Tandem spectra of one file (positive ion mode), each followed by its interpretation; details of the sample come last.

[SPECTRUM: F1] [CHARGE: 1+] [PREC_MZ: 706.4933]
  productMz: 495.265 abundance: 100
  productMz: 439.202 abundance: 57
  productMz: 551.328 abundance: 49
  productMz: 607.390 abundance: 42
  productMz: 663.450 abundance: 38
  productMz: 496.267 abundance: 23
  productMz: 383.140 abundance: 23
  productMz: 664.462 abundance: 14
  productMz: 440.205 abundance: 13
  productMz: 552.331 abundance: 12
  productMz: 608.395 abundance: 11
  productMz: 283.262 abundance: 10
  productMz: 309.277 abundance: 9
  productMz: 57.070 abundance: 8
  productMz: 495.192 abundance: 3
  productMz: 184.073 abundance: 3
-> Unknown. Retention time: 701 s.

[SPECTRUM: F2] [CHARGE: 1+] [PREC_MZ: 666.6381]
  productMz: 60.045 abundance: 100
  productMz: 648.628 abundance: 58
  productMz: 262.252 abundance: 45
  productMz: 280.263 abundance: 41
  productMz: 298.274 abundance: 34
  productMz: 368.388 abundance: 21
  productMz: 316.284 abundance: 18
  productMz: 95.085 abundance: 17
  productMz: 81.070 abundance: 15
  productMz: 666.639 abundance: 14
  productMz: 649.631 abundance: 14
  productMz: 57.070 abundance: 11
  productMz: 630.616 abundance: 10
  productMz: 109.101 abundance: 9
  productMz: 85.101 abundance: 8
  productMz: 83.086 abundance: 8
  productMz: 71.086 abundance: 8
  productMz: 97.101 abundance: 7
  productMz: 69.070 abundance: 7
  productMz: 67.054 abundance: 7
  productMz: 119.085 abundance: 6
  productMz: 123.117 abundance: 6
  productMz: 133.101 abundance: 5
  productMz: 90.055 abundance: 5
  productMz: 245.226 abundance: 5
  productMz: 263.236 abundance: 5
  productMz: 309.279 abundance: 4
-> The ion is C42H84NO4+. Likely class: Sphingolipids. Confidence 1.00. Retention time: 715 s.
Peak assignments: 666.639 C42H84NO4+ (precursor); 648.628 C42H82NO3+ (loss of H2O); 630.616 C42H80NO2+ (loss of 2 H2O); 368.388 C24H50NO+; 316.284 C18H38NO3+; 298.274 C18H36NO2+; 280.263 C18H34NO+; 263.236 C18H31O+; 262.252 C18H32N+; 245.226 C18H29+; 133.101 C10H13+; 123.117 C9H15+; 119.085 C9H11+; 109.101 C8H13+; 97.101 C7H13+; 95.085 C7H11+; 90.055 C3H8NO2+; 85.101 C6H13+; 83.086 C6H11+; 81.070 C6H9+; 71.086 C5H11+; 69.070 C5H9+; 67.054 C5H7+; 60.045 C2H6NO+; 57.070 C4H9+

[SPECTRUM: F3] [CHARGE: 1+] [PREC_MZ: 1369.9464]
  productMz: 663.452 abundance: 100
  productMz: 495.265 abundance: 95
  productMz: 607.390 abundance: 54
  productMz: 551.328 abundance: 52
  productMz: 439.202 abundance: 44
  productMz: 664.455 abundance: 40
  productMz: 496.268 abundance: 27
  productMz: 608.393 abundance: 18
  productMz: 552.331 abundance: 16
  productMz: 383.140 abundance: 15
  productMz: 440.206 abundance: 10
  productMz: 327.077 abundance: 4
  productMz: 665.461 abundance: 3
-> No annotation. Retention time: 675 s.

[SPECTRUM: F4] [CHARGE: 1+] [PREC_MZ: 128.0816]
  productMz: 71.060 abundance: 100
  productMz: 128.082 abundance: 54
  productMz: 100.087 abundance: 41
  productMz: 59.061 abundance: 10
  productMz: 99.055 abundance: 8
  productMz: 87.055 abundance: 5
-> The ion is C5H10N3O+. Confidence 1.00. Retention time: 727 s.
Peak assignments: 128.082 C5H10N3O+ (precursor); 100.087 C4H10N3+ (loss of CO); 99.055 C4H7N2O+ (loss of CH3N); 87.055 C3H7N2O+ (loss of C2H3N); 71.060 C3H7N2+ (loss of C2H3NO); 59.061 C2H7N2+ (loss of C3H3NO)

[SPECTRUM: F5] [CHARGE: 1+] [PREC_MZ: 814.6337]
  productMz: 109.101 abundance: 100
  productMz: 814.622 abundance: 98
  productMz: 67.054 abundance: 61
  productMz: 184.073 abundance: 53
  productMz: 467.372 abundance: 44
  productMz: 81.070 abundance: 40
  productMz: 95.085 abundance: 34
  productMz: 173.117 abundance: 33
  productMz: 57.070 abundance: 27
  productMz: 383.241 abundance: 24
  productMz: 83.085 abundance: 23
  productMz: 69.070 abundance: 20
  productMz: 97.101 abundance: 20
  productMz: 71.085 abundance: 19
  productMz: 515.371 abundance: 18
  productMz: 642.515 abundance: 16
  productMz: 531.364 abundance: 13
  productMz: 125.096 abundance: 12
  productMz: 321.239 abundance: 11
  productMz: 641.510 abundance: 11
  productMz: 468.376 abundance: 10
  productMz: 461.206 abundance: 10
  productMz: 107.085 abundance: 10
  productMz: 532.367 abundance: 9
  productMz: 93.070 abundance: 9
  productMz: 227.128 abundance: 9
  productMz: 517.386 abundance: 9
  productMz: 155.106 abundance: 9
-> Fragments are those of a phosphatidylcholine. Mass fits PC 38:2, C46H88NO8P, as [M+H]+. Retention time: 719 s.
Peak assignments: 814.622 C46H89NO8P+ (precursor); 641.510 C34H74O8P+ (loss of C12H15N); 515.371 C25H56O8P+; 467.372 C28H51O5+; 227.128 C12H19O4+; 184.073 C5H15NO4P+; 173.117 C9H17O3+; 155.106 C9H15O2+; 125.096 C8H13O+; 109.101 C8H13+; 107.085 C8H11+; 97.101 C7H13+; 95.085 C7H11+; 93.070 C7H9+; 83.085 C6H11+; 81.070 C6H9+; 71.085 C5H11+; 69.070 C5H9+; 67.054 C5H7+; 57.070 C4H9+

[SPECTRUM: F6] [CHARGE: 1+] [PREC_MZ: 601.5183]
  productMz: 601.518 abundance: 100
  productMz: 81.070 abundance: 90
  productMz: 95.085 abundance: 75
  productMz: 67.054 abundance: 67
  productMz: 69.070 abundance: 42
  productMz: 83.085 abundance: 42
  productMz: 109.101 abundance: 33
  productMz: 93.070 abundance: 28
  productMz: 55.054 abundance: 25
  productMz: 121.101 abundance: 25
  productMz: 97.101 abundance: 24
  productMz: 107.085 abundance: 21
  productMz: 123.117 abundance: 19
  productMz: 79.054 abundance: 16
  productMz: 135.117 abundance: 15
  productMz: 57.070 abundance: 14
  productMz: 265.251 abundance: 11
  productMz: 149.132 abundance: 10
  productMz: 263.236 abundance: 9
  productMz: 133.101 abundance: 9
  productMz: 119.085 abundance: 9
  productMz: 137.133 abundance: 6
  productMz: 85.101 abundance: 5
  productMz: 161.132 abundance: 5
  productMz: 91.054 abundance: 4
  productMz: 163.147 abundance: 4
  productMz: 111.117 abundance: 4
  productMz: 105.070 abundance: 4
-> The ion is C39H69O4+. Likely class: Glycerolipids. Confidence 0.99. Retention time: 693 s.
Peak assignments: 601.518 C39H69O4+ (precursor); 265.251 C18H33O+; 263.236 C18H31O+; 163.147 C12H19+; 161.132 C12H17+; 149.132 C11H17+; 135.117 C10H15+; 133.101 C10H13+; 123.117 C9H15+; 121.101 C9H13+; 119.085 C9H11+; 111.117 C8H15+; 109.101 C8H13+; 107.085 C8H11+; 105.070 C8H9+; 97.101 C7H13+; 95.085 C7H11+; 93.070 C7H9+; 91.054 C7H7+; 85.101 C6H13+; 83.085 C6H11+; 81.070 C6H9+; 79.054 C6H7+; 69.070 C5H9+; 67.054 C5H7+; 57.070 C4H9+; 55.054 C4H7+

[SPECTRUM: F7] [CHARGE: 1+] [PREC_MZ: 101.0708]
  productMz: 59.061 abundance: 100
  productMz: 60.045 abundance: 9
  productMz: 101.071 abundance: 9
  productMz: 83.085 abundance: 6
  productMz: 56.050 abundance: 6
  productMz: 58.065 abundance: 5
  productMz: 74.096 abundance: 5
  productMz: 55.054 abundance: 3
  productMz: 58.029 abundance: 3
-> Likely formula C4H8N2O ([M+H]+, ion C4H9N2O+). Likely class: Carboxylic acids and derivatives. Confidence 0.91. Retention time: 720 s.
Peak assignments: 101.071 C4H9N2O+ (precursor); 60.045 C2H6NO+ (loss of C2H3N); 59.061 C2H7N2+ (loss of C2H2O); 58.065 C3H8N+ (loss of HNCO); 56.050 C3H6N+ (loss of CH3NO)
Ranked candidates for C4H8N2O [M+H]+: CC(=O)N(C)C=N (in silico), p=20%; something else, p=80%

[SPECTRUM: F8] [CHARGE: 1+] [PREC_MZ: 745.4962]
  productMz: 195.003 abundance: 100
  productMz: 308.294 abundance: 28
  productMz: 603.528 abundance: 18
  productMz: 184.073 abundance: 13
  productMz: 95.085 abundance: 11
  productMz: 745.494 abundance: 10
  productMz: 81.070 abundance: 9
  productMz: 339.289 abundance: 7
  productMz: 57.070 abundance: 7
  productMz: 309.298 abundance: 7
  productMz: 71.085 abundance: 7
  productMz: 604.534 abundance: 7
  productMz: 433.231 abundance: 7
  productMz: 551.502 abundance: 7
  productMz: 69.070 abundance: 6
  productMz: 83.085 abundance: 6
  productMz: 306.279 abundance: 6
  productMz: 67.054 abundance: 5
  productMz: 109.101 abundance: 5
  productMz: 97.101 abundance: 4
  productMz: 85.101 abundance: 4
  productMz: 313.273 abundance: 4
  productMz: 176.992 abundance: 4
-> Likely formula C38H75O10P ([M+Na]+, ion C38H75NaO10P+). Likely class: Glycerophospholipids. Confidence 0.75. Retention time: 724 s.
Peak assignments: 745.494 C38H75NaO10P+ (precursor); 551.502 C35H67O4+ (loss of C3H8NaO6P); 433.231 C19H39NaO7P+; 339.289 C21H39O3+; 195.003 C3H9NaO6P+; 184.073 C9H12O4+•; 109.101 C8H13+; 97.101 C7H13+; 95.085 C7H11+; 85.101 C6H13+; 83.085 C6H11+; 81.070 C6H9+; 71.085 C5H11+; 69.070 C5H9+; 67.054 C5H7+; 57.070 C4H9+

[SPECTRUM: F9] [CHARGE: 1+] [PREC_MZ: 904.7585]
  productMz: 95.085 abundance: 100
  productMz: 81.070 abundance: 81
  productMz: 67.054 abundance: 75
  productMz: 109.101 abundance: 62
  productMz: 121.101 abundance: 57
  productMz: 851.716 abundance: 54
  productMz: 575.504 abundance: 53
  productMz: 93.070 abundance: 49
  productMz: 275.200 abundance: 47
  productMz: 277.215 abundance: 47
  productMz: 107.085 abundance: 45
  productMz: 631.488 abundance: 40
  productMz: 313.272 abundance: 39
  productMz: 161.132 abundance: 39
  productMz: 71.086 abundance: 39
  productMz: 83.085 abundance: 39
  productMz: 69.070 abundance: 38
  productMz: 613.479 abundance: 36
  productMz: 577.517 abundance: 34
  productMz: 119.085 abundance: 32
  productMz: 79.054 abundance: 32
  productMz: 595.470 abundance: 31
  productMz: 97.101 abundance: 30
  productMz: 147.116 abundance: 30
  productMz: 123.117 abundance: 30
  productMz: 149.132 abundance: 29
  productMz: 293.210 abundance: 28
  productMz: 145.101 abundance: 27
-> The ion is C55H102NO8+. Confidence 0.96. Retention time: 652 s.
Peak assignments: 851.716 C51H97NO8+•; 577.517 C37H69O4+; 575.504 C37H67O4+; 313.272 C19H37O3+; 293.210 C18H29O3+; 277.215 C18H29O2+; 275.200 C18H27O2+; 161.132 C12H17+; 149.132 C11H17+; 147.116 C11H15+; 145.101 C11H13+; 123.117 C9H15+; 121.101 C9H13+; 119.085 C9H11+; 109.101 C8H13+; 107.085 C8H11+; 97.101 C7H13+; 95.085 C7H11+; 93.070 C7H9+; 83.085 C6H11+; 81.070 C6H9+; 79.054 C6H7+; 71.086 C5H11+; 69.070 C5H9+; 67.054 C5H7+

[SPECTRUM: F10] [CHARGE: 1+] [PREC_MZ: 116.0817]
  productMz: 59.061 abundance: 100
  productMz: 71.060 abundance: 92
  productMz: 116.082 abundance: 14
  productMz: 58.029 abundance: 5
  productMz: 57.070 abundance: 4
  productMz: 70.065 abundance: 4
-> Likely formula C4H9N3O ([M+H]+, ion C4H10N3O+). Confidence 0.95. Retention time: 726 s.
Peak assignments: 116.082 C4H10N3O+ (precursor); 71.060 C3H7N2+ (loss of CH3NO); 59.061 C2H7N2+ (loss of C2H3NO); 58.029 C2H4NO+ (loss of C2H6N2)
Ranked candidates for C4H9N3O [M+H]+: 5-amino-1,3-diazinan-4-one, NC1CNCNC1=O, p=13%; something else, p=87%

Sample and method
Instrument: Q Exactive
Preparation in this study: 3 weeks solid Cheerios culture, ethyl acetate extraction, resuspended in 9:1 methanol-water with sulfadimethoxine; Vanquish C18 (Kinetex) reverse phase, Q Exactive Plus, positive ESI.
This injection: run type: medium control; material: fungal culture extract; extract: ethyl acetate; method: C18 reverse phase, positive ESI, Q Exactive; time: 3 weeks
Project: Chemical and Genetic Fungal Diversity
Repository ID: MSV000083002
